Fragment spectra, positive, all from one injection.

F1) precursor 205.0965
VS > 60 %: 188.0706 [C11H10NO2+]; 146.0605 [C9H8NO+]
S 25–60 %: 144.0801 [C10H10N+]; 143.0738 [C10H9N+•]; 118.0658 [C8H8N+ from *c1c[nH]c2ccccc12]
M 5–25 %: 203.1342; 189.0749; 170.0581; 160.0779; 159.0914 [C10H11N2+ tryptophan immonium]; 147.0609; 145.0809; 142.0656 [C10H8N+]; 132.0801 [C9H10N+ from *Cc1c[nH]c2ccccc12]; 130.0664; 129.1015; 119.0668; 117.0587; 115.0536 [C9H7+]
W ≤ 5 %: 166.9620
Annotation?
[M+H]+, C11H12N2O2, NC(Cc1c[nH]c2ccccc12)C(=O)O, Tryptophan [level 2]. Class: Indoles and derivatives. Elutes at 54 s.

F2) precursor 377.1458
VS > 60 %: 377.1456 [precursor]
S 25–60 %: 243.0882 [C12H11N4O2+]
M 5–25 %: 244.0931; 216.0778 [C13H12O3+•]; 201.1213; 199.1835; 198.0661 [C11H8N3O+]; 187.1101 [C11H13N3+•]; 172.0860 [C10H10N3+]; 159.0911 [C10H11N2+]; 136.0742 [C6H8N4+•]; 129.1006; 120.0798 [C8H10N+]
W ≤ 5 %: 375.1638; 286.1561 [C16H20N3O2+]; 263.1338; 247.1043 [C8H15N4O5+]; 247.0763; 244.1302; 225.1267; 214.1013; 209.0903; 200.0818 [C11H10N3O+]; 186.1262; 182.0630; 171.0750; 170.0617; 166.0869 [C9H12NO2+]; 164.0762; 148.0637; 147.1100; 141.1016 [C7H13N2O+]; 130.0892; 116.0695; 112.0842; 110.0718 [C5H8N3+]
Annotation?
Riboflavin, Cc1cc2nc3c(=O)[nH]c(=O)nc-3n(CC(O)C(O)C(O)CO)c2cc1C or a close isomer (C17H20N4O6, [M+H]+). Likely class: Pteridines and derivatives. Elutes at 196 s.
Chance of each structure for C17H20N4O6 [M+H]+: 0.48 Riboflavin, Cc1cc2nc3c(=O)[nH]c(=O)nc-3n(CC(O)C(O)C(O)CO)c2cc1C | 0.12 Cc1cc2nc(-c3nnco3)c(=O)n(CC(O)C(O)C(O)CO)c2cc1C | 0.09 Cc1cc2nc3[nH]c(=O)n(CC(O)C(O)C(O)CO)c(=O)c3nc2cc1C | 0.05 Cc1cccc2c1nc1c(=O)n(C)c(=O)nc-1n2CC(O)C(O)C(O)CO | 0.26 something else

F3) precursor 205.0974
VS > 60 %: 188.0704 [C11H10NO2+]
S 25–60 %: 146.0600 [C9H8NO+]; 118.0652 [C8H8N+ from *c1c[nH]c2ccccc12]
M 5–25 %: 189.0746; 170.0592 [C11H8NO+]; 159.0909 [C10H11N2+ tryptophan immonium]; 144.0797; 143.0720 [C10H9N+•]; 142.0656 [C10H8N+]; 132.0814 [C9H10N+ from *Cc1c[nH]c2ccccc12]; 130.0647 [C9H8N+ indolylmethyl (quinolinium)]; 117.0577; 115.0532 [C9H7+]
W ≤ 5 %: 147.0623; 145.0842; 119.0669
Best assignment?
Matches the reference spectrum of Tryptophan. Formula C11H12N2O2, ion [M+H]+, structure NC(Cc1c[nH]c2ccccc12)C(=O)O. Class: Organoheterocyclic compounds > Indoles and derivatives. Elutes at 80 s.

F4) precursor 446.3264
VS > 60 %: 428.3162 [C27H42NO3+]
S 25–60 %: 429.3163
M 5–25 %: 446.3255 [precursor]; 430.3265; 383.2232; 288.1410; 271.2047 [C19H27O+]; 263.1432; 253.1937; 245.1234; 235.1436; 229.1564; 217.1362; 183.1610; 180.0999; 177.1119; 173.1310; 166.0840; 136.0788; 128.0703 [C6H10NO2+]
W ≤ 5 %: 444.2027; 431.3197; 343.2038; 300.1739; 249.1346; 188.1050; 130.0626; 129.0749
What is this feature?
The ion is C27H44NO4+. Likely class: Steroids and steroid derivatives. Elutes at 253 s.

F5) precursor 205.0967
VS > 60 %: 188.0701 [C11H10NO2+]
S 25–60 %: 146.0602 [C9H8NO+]; 144.0804 [C10H10N+]; 143.0728 [C10H9N+•]; 118.0646 [C8H8N+ from *c1c[nH]c2ccccc12]
M 5–25 %: 189.0740; 170.0591 [C11H8NO+]; 160.0867; 159.0911 [C10H11N2+ tryptophan immonium]; 147.0624; 142.0652 [C10H8N+]; 132.1047; 132.0802 [C9H10N+ from *Cc1c[nH]c2ccccc12]; 130.0659 [C9H8N+ indolylmethyl (quinolinium)]; 117.0613; 115.0538 [C9H7+]; 103.0528
W ≤ 5 %: 141.0625; 128.0504; 116.0640; 91.0535 [C7H7+]
What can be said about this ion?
[M+H]+ of Tryptophan (C11H12N2O2); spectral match. NC(Cc1c[nH]c2ccccc12)C(=O)O. Class: Organoheterocyclic compounds / Indoles and derivatives. Elutes at 89 s.

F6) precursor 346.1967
VS > 60 %: 187.1082 [C8H15N2O3+]
S 25–60 %: 215.1024 [C9H15N2O4+]; 201.1227 [C9H17N2O3+]; 142.0855 [C7H12NO2+]
M 5–25 %: 328.1882; 300.1256; 247.1274; 246.1462; 229.1177 [C10H17N2O4+]; 228.1358; 226.1196; 216.1076; 214.1168; 202.1281; 188.1111; 186.1247; 183.1092; 141.0981; 136.0742; 132.1000; 127.0875 [C6H11N2O+]
W ≤ 5 %: 344.2328; 331.6507; 329.1930; 231.1759; 212.0928; 188.0763; 184.0960; 173.1313; 170.0825; 169.0968 [C8H13N2O2+]; 153.0709; 152.0709 [C8H10NO2+]; 147.1170; 146.0600; 137.0795
What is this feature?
Likely formula C15H27N3O6 ([M+H]+, ion C15H28N3O6+). Likely class: Polypeptides. Elutes at 188 s.
Chance of each structure for C15H27N3O6 [M+H]+: 0.04 Asp-Val-Ile, CCC(C)C(NC(=O)C(NC(=O)C(N)CC(=O)O)C(C)C)C(=O)O | 0.04 Asp-Val-Leu, CC(C)CC(NC(=O)C(NC(=O)C(N)CC(=O)O)C(C)C)C(=O)O | 0.04 Val-Asp-Ile, CCC(C)C(NC(=O)C(CC(=O)O)NC(=O)C(N)C(C)C)C(=O)O | 0.88 something else

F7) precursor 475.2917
VS > 60 %: 229.1553 [C11H21N2O3+]
M 5–25 %: 230.1571; 219.1488 [C13H19N2O+]; 120.0809 [C8H10N+]
W ≤ 5 %: 475.2932 [precursor]; 376.2234 [C20H30N3O4+]; 247.1433
What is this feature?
Likely formula C25H38N4O5 ([M+H]+, ion C25H39N4O5+). Elutes at 239 s.
Chance of each structure for C25H38N4O5 [M+H]+: 0.12 CCC(C)C(NC(=O)C1CCCN1C(=O)C(Cc1ccccc1)NC(=O)C(N)C(C)C)C(=O)O (in silico) | 0.05 CC(C)CC(NC(=O)C1CCCN1C(=O)C(Cc1ccccc1)NC(=O)C(N)C(C)C)C(=O)O (in silico) | 0.83 something else

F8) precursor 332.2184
VS > 60 %: 201.1226 [C9H17N2O3+]; 173.1284 [C8H17N2O2+]
M 5–25 %: 332.2184 [precursor]; 245.1875; 219.1343 [C9H19N2O4+]; 174.1290; 132.1012 [C6H14NO2+]; 120.0795
W ≤ 5 %: 314.2029; 271.1680; 202.1257; 183.0881; 175.1315; 165.0523; 165.0150; 162.0633; 129.1028; 128.1064 [C7H14NO+]
Best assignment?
Likely formula C15H29N3O5 ([M+H]+, ion C15H30N3O5+). Likely class: Carboxylic acids and derivatives. Elutes at 207 s.
Chance of each structure for C15H29N3O5 [M+H]+: 0.23 Ser-Leu-Leu, CC(C)CC(NC(=O)C(CC(C)C)NC(=O)C(N)CO)C(=O)O | 0.09 Ser-Leu-Ile, CCC(C)C(NC(=O)C(CC(C)C)NC(=O)C(N)CO)C(=O)O | 0.07 Ser-Ile-Leu, CCC(C)C(NC(=O)C(N)CO)C(=O)NC(CC(C)C)C(=O)O | 0.05 Ser-Ile-Ile, CCC(C)C(NC(=O)C(NC(=O)C(N)CO)C(C)CC)C(=O)O | 0.56 something else

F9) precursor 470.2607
VS > 60 %: 339.1661 [C15H23N4O5+]; 183.1125 [C9H15N2O2+]
S 25–60 %: 243.1332 [C11H19N2O4+]; 242.1499 [C11H20N3O3+]; 229.1543 [C11H21N2O3+]; 197.1282 [C10H17N2O2+]
M 5–25 %: 470.2613 [precursor]; 467.3212; 452.2499 [C21H34N5O6+]; 424.2529; 356.2228; 342.2030 [C16H28N3O5+]; 341.1736; 340.1704; 311.1721 [C14H23N4O4+]; 260.1604 [C11H22N3O4+]; 247.1081 [C13H15N2O3+]; 244.1362; 229.1180 [C10H17N2O4+]; 228.1373 [C15H18NO+]; 217.1180 [C9H17N2O4+]; 215.1381 [C10H19N2O3+]; 211.1074 [C10H15N2O3+]; 196.1419; 184.1161; 141.0647; 138.0929; 137.0972; 136.0750 [C8H10NO+]; 132.1004; 129.1003; 129.0636; 119.0829; 101.0711 [C4H9N2O+]
W ≤ 5 %: 245.1832; 135.0799 [C9H11O+]
Annotation?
Likely formula C21H35N5O7 ([M+H]+, ion C21H36N5O7+). Likely class: Polypeptides. Elutes at 223 s.
Chance of each structure for C21H35N5O7 [M+H]+: 0.12 CC(C)CC(NC(=O)C(CCC(N)=O)NC(=O)C(NC(=O)C1CCC(=O)N1)C(C)C)C(=O)O (in silico) | 0.07 CCC(C)C(NC(=O)C(CCC(N)=O)NC(=O)C(NC(=O)C1CCC(=O)N1)C(C)C)C(=O)O (in silico) | 0.81 something else

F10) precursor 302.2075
VS > 60 %: 171.1126 [C8H15N2O2+]; 143.1177 [C7H15N2O+]
M 5–25 %: 302.2094 [precursor]; 285.1188; 189.1235 [C8H17N2O3+]; 172.1167; 159.0912 [C10H11N2+]; 144.1225; 132.1023 [C6H14NO2+]
W ≤ 5 %: 257.1400; 229.1542; 201.1222; 185.1705; 132.0821; 114.0563; 110.0751
What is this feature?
Likely formula C14H27N3O4 ([M+H]+, ion C14H28N3O4+). Elutes at 205 s.
Chance of each structure for C14H27N3O4 [M+H]+: 0.07 Gly-Leu-Leu, CC(C)CC(NC(=O)C(CC(C)C)NC(=O)CN)C(=O)O | 0.06 Gly-Leu-Ile, CCC(C)C(NC(=O)C(CC(C)C)NC(=O)CN)C(=O)O | 0.05 CC(C)CC(N)C(=O)NCC(=O)NC(CC(C)C)C(=O)O | 0.82 something else

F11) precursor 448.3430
VS > 60 %: 430.3329 [C27H44NO3+]
S 25–60 %: 431.3352
M 5–25 %: 448.3421 [precursor]; 128.0708 [C6H10NO2+]
W ≤ 5 %: 432.3372; 428.3149; 273.2220 [C19H29O+]; 255.2117; 161.1326 [C12H17+]
What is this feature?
The ion is C27H46NO4+. Likely class: Steroids and steroid derivatives. Elutes at 258 s.

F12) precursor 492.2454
VS > 60 %: 306.1443 [C15H20N3O4+]; 188.0708 [C11H10NO2+]
S 25–60 %: 288.1558 [C12H22N3O5+]; 159.1130 [C7H15N2O2+]
M 5–25 %: 492.2437 [precursor]; 474.2352 [C23H32N5O6+]; 307.1486; 263.1384 [C14H19N2O3+]; 229.1519; 215.1385 [C10H19N2O3+]; 205.0969 [C11H13N2O2+]; 201.1233 [C9H17N2O3+]; 189.0734; 187.1076 [C8H15N2O3+]; 170.0583; 160.1172; 159.0917 [C10H11N2+]; 146.0592 [C9H8NO+]; 136.0763 [C8H10NO+]; 129.1021 [C6H13N2O+]; 120.0803 [C8H10N+]
W ≤ 5 %: 475.2397; 308.1472; 245.1317 [C19H17+]; 245.0931; 242.1523; 217.0964; 206.0993; 188.1115; 185.1636; 158.1122; 156.0781; 144.0830; 141.1010; 130.0643 [C9H8N+]
What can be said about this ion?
Likely formula C23H33N5O7 ([M+H]+, ion C23H34N5O7+). Elutes at 213 s.
Chance of each structure for C23H33N5O7 [M+H]+: 0.18 CC(C)C(NC(=O)C(N)CO)C(=O)NC(C(=O)NC(Cc1c[nH]c2ccccc12)C(=O)O)C(C)O (in silico) | 0.82 something else

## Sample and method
Sample origin: Homo sapiens
Instrument: maXis
Study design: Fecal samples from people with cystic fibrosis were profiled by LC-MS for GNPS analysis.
Material: feces
Clinical group: cystic fibrosis
Study: CF Fecal study
MassIVE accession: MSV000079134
